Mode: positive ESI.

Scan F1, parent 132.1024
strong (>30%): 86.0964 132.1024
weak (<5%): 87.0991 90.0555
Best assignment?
Likely formula C6H13NO2 ([M+H]+, ion C6H14NO2+). Class: Carboxylic acids and derivatives. (p = 0.99). tR 19 s.
Ranked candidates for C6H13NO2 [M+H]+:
2-(propylamino)propanoic acid, CCCNC(C)C(=O)O (0.10)
Leucine, CC(C)CC(N)C(=O)O (0.09)
other (0.81)
Peak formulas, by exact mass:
86.0964 = C5H12N+ (loss of CH2O2)
90.0555 = C3H8NO2+ (loss of C3H6)
132.1024 = C6H14NO2+ precursor

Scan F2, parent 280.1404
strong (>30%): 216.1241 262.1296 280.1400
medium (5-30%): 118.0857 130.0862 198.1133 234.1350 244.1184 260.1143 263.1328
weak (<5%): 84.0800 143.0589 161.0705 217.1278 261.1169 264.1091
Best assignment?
Likely formula C11H21NO7 ([M+H]+, ion C11H22NO7+). (p = 0.97). tR 20 s.
Ranked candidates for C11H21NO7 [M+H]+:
N-(1-Deoxy-1-fructosyl)valine, CC(C)C(NCC1(O)OC(CO)C(O)C1O)C(=O)O (0.15)
CC(C)C(NCC(=O)C(O)C(O)C(O)CO)C(=O)O (0.08)
N-(1-deoxy-fructopyranos-1-yl)-valine betaine, CC(C)C(NCC1(O)OCC(O)C(O)C1O)C(=O)O (0.07)
other (0.70)
Peak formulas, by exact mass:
84.0800 = C5H10N+
118.0857 = C5H12NO2+
130.0862 = C6H12NO2+
198.1133 = C10H16NO3+ (loss of CH6O4)
216.1241 = C10H18NO4+ (loss of CH2O2 + H2O)
234.1350 = C10H20NO5+ (loss of CH2O2)
244.1184 = C11H18NO5+ (loss of 2 H2O)
262.1296 = C11H20NO6+ (loss of H2O)
264.1091 = C10H18NO7+ (loss of CH4)
280.1400 = C11H22NO7+ precursor

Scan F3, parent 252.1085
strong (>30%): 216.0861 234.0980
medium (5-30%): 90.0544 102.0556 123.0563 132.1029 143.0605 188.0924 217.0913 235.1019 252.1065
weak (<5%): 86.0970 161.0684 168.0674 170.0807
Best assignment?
Likely formula C9H17NO7 ([M+H]+, ion C9H18NO7+). Class: Carboxylic acids and derivatives. (p = 0.95). tR 23 s.
Ranked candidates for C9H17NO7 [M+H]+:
N-(1-Deoxy-1-fructosyl)alanine, CC(NCC1(O)OC(CO)C(O)C1O)C(=O)O (0.21)
N-(1-deoxy-fructopyranos-1-yl)-alanine betaine, CC(NCC1(O)OCC(O)C(O)C1O)C(=O)O (0.16)
CC(NC(C=O)C(O)C(O)C(O)CO)C(=O)O (0.14)
CC(NCC(=O)C(O)C(O)C(O)CO)C(=O)O (0.04)
other (0.45)
Peak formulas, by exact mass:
90.0544 = C3H8NO2+
102.0556 = C4H8NO2+
132.1029 = C6H14NO2+
170.0807 = C8H12NO3+ (loss of CH6O4)
188.0924 = C8H14NO4+ (loss of CH2O2 + H2O)
216.0861 = C9H14NO5+ (loss of 2 H2O)
234.0980 = C9H16NO6+ (loss of H2O)
252.1065 = C9H18NO7+ precursor

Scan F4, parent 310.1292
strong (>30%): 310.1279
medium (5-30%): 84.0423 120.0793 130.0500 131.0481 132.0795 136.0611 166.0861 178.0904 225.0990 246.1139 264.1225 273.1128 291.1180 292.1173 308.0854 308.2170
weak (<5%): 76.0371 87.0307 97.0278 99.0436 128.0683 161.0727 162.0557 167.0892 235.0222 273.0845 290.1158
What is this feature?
The ion is C15H20NO6+. (p = 0.94). tR 38 s.
Peak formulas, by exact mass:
97.0278 = C5H5O2+
99.0436 = C5H7O2+
130.0500 = C5H8NO3+
131.0481 = C9H7O+
136.0611 = C4H10NO4+
162.0557 = C9H8NO2+
166.0861 = C9H12NO2+
225.0990 = C11H15NO4+•
246.1139 = C14H16NO3+ (loss of CH2O2 + H2O)
264.1225 = C14H18NO4+ (loss of CH2O2)
292.1173 = C15H18NO5+ (loss of H2O)
310.1279 = C15H20NO6+ precursor

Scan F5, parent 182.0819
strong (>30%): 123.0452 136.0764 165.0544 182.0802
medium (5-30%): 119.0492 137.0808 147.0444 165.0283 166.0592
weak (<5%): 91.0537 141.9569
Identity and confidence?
Putatively Tyrosine (C9H11NO3, [M+H]+): NC(Cc1ccc(O)cc1)C(=O)O. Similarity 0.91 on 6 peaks. tR 27 s.
Peak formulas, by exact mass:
91.0537 = C7H7+ (loss of C2H5NO3)
119.0492 = C8H7O+ (loss of CH5NO2)
123.0452 = C7H7O2+ (loss of C2H5NO)
136.0764 = C8H10NO+ (loss of CH2O2)
147.0444 = C9H7O2+ (loss of H2O + NH3)
165.0544 = C9H9O3+ (loss of NH3)
182.0802 = C9H12NO3+ precursor

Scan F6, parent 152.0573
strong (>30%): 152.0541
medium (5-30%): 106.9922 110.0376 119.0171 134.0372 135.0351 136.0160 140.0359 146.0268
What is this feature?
Not annotated. tR 51 s.

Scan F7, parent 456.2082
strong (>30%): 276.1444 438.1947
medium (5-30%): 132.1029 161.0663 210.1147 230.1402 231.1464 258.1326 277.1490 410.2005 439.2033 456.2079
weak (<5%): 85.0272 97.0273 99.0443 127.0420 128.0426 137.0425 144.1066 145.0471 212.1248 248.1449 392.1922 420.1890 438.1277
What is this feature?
Likely formula C18H33NO12 ([M+H]+, ion C18H34NO12+). (p = 0.95). tR 40 s.
Ranked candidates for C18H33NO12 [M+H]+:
CC(C)CC(NCC1(O)OCC(O)C(OC2OC(CO)C(O)C(O)C2O)C1O)C(=O)O (0.30)
CC(C)CC(NCC1(O)OC(CO)C(OC2OC(CO)C(O)C(O)C2O)C1O)C(=O)O (0.20)
other (0.50)
Peak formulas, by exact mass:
132.1029 = C6H14NO2+
230.1402 = C11H20NO4+
258.1326 = C12H20NO5+
276.1444 = C12H22NO6+
410.2005 = C17H32NO10+ (loss of CH2O2)
438.1947 = C18H32NO11+ (loss of H2O)
456.2079 = C18H34NO12+ precursor

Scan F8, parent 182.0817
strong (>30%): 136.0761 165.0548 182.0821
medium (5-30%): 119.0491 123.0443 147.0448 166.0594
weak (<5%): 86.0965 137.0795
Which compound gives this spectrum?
Level 2: Tyrosine | C9H11NO3 | [M+H]+ | C(=O)(O)C(N)Cc1ccc(O)cc1. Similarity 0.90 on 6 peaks. tR 25 s.
Peak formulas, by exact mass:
119.0491 = C8H7O+ (loss of CH5NO2)
123.0443 = C7H7O2+ (loss of C2H5NO)
136.0761 = C8H10NO+ (loss of CH2O2)
147.0448 = C9H7O2+ (loss of H2O + NH3)
165.0548 = C9H9O3+ (loss of NH3)
182.0821 = C9H12NO3+ precursor

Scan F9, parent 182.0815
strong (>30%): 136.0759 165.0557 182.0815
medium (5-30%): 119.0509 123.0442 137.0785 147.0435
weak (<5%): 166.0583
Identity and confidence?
[M+H]+ of Tyrosine (C9H11NO3); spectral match. NC(Cc1ccc(O)cc1)C(=O)O. Compound class: Organic acids and derivatives > Carboxylic acids and derivatives. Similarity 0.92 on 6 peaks. tR 24 s.
Peak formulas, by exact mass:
123.0442 = C7H7O2+ (loss of C2H5NO)
136.0759 = C8H10NO+ (loss of CH2O2)
147.0435 = C9H7O2+ (loss of H2O + NH3)
165.0557 = C9H9O3+ (loss of NH3)
182.0815 = C9H12NO3+ precursor

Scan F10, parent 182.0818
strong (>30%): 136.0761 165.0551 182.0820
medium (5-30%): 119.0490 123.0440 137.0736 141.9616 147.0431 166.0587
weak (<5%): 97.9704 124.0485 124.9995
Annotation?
Putatively Tyrosine (C9H11NO3, [M+H]+): NC(Cc1ccc(O)cc1)C(=O)O. (Carboxylic acids and derivatives). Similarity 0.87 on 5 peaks. tR 26 s.
Peak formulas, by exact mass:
119.0490 = C8H7O+ (loss of CH5NO2)
123.0440 = C7H7O2+ (loss of C2H5NO)
136.0761 = C8H10NO+ (loss of CH2O2)
147.0431 = C9H7O2+ (loss of H2O + NH3)
165.0551 = C9H9O3+ (loss of NH3)
182.0820 = C9H12NO3+ precursor

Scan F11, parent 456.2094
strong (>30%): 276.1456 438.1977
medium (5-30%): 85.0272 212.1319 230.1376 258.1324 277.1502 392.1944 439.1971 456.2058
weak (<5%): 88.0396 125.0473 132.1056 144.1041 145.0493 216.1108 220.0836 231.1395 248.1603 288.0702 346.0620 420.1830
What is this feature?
Likely formula C18H33NO12 ([M+H]+, ion C18H34NO12+). (p = 0.94). tR 36 s.
Ranked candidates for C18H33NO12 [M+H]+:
CC(C)CC(NCC1(O)OCC(O)C(OC2OC(CO)C(O)C(O)C2O)C1O)C(=O)O (0.30)
CC(C)CC(NCC1(O)OC(CO)C(OC2OC(CO)C(O)C(O)C2O)C1O)C(=O)O (0.20)
other (0.50)
Peak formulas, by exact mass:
88.0396 = C3H6NO2+
145.0493 = C6H9O4+
230.1376 = C11H20NO4+
258.1324 = C12H20NO5+
276.1456 = C12H22NO6+
392.1944 = C17H30NO9+ (loss of CH2O2 + H2O)
438.1977 = C18H32NO11+ (loss of H2O)
456.2058 = C18H34NO12+ precursor

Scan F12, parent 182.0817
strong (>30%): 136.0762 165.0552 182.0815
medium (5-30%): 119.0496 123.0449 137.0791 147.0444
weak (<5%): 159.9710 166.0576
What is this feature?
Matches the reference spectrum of Tyrosine. Formula C9H11NO3, ion [M+H]+, structure NC(Cc1ccc(O)cc1)C(=O)O. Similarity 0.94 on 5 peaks. tR 32 s.
Peak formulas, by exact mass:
119.0496 = C8H7O+ (loss of CH5NO2)
123.0449 = C7H7O2+ (loss of C2H5NO)
136.0762 = C8H10NO+ (loss of CH2O2)
147.0444 = C9H7O2+ (loss of H2O + NH3)
165.0552 = C9H9O3+ (loss of NH3)
182.0815 = C9H12NO3+ precursor

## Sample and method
Organism: Mus musculus
MS platform: maXis
Run details: material: liver; treatment: poly I:C, no Streptococcus
Data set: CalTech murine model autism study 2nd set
